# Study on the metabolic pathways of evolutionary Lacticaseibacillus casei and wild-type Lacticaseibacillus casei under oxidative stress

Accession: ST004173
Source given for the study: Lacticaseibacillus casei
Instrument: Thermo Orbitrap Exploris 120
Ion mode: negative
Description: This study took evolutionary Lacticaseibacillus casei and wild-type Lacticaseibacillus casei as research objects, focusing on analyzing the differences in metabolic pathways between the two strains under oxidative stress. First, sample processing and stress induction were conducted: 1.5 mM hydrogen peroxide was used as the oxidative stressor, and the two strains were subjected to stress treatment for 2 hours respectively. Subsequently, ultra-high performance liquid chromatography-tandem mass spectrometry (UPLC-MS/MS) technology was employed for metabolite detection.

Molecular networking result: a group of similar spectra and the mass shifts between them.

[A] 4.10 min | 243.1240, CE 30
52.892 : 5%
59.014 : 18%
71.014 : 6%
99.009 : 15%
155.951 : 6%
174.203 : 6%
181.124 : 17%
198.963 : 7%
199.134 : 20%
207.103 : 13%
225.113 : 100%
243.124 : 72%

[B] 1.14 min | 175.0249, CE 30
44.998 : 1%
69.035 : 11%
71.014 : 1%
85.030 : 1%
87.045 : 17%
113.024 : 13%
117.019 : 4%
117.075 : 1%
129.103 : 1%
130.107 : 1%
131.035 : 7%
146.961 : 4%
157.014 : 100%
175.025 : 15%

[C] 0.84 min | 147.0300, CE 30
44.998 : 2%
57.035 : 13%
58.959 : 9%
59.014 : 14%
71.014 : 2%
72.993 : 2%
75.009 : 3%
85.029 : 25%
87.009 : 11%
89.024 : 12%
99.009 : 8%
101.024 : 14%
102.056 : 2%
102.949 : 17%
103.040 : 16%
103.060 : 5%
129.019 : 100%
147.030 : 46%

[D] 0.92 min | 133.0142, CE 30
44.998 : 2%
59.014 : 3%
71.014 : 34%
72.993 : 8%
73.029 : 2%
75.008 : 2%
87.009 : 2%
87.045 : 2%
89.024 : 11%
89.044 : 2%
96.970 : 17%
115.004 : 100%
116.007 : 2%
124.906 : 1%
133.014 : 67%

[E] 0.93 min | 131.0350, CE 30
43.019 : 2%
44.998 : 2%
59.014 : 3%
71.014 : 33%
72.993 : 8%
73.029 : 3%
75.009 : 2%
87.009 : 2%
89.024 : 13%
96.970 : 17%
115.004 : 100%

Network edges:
A vs C: delta m/z 96.094, +C7H12
C vs D: delta m/z 14.016, +CH2
D vs E: delta m/z 1.979, +O -CH2
B vs D: delta m/z 42.011, +C2H2O

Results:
A: 4-Oxododecanedioic acid, C12H20O5, [M-H]-, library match (level 2). SMILES O=C(O)CCCCCCCC(=O)CCC(=O)O Shorthand FA 12:2;O3.
C: The ion is C5H7O5-.
D: C4H6O5, seen as [M-H]-. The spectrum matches Malic acid, O=C(O)CC(O)C(=O)O (MSI level 2). No standard was run, so an isomer is possible.
E: The ion is C5H7O4-.
B: Tricarballylic acid, C6H8O6, [M-H]-, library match (level 2). SMILES O=C(O)CC(CC(=O)O)C(=O)O
